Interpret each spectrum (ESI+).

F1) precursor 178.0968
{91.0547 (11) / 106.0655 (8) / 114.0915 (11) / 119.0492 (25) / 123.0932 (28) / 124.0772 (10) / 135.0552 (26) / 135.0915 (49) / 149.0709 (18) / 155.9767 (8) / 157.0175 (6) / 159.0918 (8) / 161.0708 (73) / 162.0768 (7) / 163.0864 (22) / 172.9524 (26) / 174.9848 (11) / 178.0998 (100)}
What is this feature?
Ion formula probably C9H12N3O+. This ion alone may not settle the call. (p = 0.77). RT = 33 s.
Peaks: 91.0547 C7H7+; 106.0655 C7H8N+; 119.0492 C8H7O+; 123.0932 C7H11N2+; 124.0772 C7H10NO+; 135.0552 C7H7N2O+; 135.0915 C8H11N2+; 149.0709 C8H9N2O+; 161.0708 C9H9N2O+; 178.0998 C9H12N3O+ (precursor)

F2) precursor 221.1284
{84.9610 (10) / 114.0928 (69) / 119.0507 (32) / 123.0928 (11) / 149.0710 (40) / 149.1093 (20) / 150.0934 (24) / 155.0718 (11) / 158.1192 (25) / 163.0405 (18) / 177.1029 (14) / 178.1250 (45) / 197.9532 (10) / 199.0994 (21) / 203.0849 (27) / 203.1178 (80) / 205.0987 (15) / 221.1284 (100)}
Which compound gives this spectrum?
Ion C12H17N2O2+, likely [M+H]+ of C12H16N2O2; structure open. (p = 0.93). RT = 59 s.
Peaks: 114.0928 C6H12NO+; 119.0507 C8H7O+; 123.0928 C7H11N2+; 149.0710 C8H9N2O+; 149.1093 C9H13N2+; 177.1029 C10H13N2O+; 203.1178 C12H15N2O+; 205.0987 C11H13N2O2+; 221.1284 C12H17N2O2+ (precursor)

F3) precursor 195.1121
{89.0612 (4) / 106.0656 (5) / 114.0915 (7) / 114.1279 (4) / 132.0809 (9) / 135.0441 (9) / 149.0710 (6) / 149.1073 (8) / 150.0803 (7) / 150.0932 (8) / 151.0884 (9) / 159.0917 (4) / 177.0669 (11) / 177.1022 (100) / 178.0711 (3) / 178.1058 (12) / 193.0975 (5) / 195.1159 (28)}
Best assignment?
Ion formula probably C10H15N2O2+. This ion alone may not settle the call. (p = 0.69). RT = 74 s.
Peaks: 106.0656 C7H8N+; 114.0915 C6H12NO+; 132.0809 C9H10N+; 135.0441 C8H7O2+; 149.0710 C8H9N2O+; 149.1073 C9H13N2+; 150.0932 C9H12NO+; 151.0884 C8H11N2O+; 159.0917 C10H11N2+; 177.1022 C10H13N2O+

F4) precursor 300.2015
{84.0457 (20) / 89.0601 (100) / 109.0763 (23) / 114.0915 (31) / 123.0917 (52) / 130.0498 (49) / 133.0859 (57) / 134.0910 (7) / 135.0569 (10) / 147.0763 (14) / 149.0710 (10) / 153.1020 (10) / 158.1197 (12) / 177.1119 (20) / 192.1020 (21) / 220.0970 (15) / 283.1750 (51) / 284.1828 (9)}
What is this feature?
The ion is C12H30NO7+. (p = 1.00). RT = 96 s.
Peaks: 89.0601 C4H9O2+; 133.0859 C6H13O3+; 283.1750 C12H27O7+

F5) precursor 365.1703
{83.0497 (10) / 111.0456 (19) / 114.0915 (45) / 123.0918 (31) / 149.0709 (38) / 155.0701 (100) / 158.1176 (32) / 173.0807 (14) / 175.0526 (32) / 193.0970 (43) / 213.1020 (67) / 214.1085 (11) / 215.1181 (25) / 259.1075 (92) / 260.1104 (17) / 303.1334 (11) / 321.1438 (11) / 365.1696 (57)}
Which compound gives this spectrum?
The ion is C18H25N2O6+. (p = 0.91). RT = 161 s.
Peaks: 83.0497 C5H7O+; 111.0456 C6H7O2+; 114.0915 C6H12NO+; 123.0918 C7H11N2+; 149.0709 C8H9N2O+; 158.1176 C8H16NO2+; 193.0970 C10H13N2O2+; 213.1020 C13H13N2O+; 214.1085 C10H16NO4+; 215.1181 C13H15N2O+; 259.1075 C14H15N2O3+; 303.1334 C16H19N2O4+; 321.1438 C16H21N2O5+; 365.1696 C18H25N2O6+ (precursor)

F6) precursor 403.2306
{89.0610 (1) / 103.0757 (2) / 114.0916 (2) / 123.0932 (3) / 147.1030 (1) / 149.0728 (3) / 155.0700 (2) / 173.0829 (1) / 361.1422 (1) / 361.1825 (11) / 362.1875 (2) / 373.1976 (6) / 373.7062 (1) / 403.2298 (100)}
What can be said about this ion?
Ion C18H36NaO8+, likely [M+Na]+ of C18H36O8; structure open. Class: Organooxygen compounds. This ion alone may not settle the call. (p = 0.90). RT = 200 s.
Peaks: 89.0610 C4H9O2+; 103.0757 C5H11O2+; 147.1030 C7H15O3+; 361.1825 C15H30NaO8+; 403.2298 C18H36NaO8+ (precursor)

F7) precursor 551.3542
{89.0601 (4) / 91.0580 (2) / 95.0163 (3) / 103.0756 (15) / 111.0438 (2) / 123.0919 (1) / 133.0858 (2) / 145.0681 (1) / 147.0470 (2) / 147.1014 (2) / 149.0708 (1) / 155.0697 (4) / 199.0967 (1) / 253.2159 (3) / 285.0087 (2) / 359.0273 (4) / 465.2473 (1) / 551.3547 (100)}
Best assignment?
Ion C29H52NaO8+, likely [M+Na]+ of C29H52O8; structure open. (p = 0.91). RT = 409 s.
Peaks: 103.0756 C5H11O2+; 111.0438 C6H7O2+; 147.1014 C7H15O3+; 199.0967 C10H15O4+; 465.2473 C23H38NaO8+; 551.3547 C29H52NaO8+ (precursor)

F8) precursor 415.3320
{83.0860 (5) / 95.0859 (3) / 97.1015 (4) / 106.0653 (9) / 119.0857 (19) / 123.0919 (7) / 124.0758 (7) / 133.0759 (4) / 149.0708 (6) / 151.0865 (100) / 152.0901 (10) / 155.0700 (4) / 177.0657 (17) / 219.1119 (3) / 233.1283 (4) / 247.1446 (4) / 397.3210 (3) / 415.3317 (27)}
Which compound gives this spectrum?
Ion C26H43N2O2+, likely [M+H]+ of C26H42N2O2; structure open. Class: Benzene and substituted derivatives. (p = 0.94). RT = 494 s.
Peaks: 83.0860 C6H11+; 106.0653 C7H8N+; 119.0857 C9H11+; 123.0919 C7H11N2+; 124.0758 C7H10NO+; 149.0708 C8H9N2O+; 151.0865 C8H11N2O+; 177.0657 C9H9N2O2+; 415.3317 C26H43N2O2+ (precursor)

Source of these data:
Source: Homo sapiens
MS platform: Q Exactive
Preparation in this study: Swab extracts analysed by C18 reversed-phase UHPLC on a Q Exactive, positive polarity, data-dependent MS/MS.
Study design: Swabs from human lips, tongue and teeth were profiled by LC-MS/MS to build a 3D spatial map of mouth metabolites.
Material: mouth swab
Method: C18 RP-UHPLC, Q Exactive, positive mode
Study: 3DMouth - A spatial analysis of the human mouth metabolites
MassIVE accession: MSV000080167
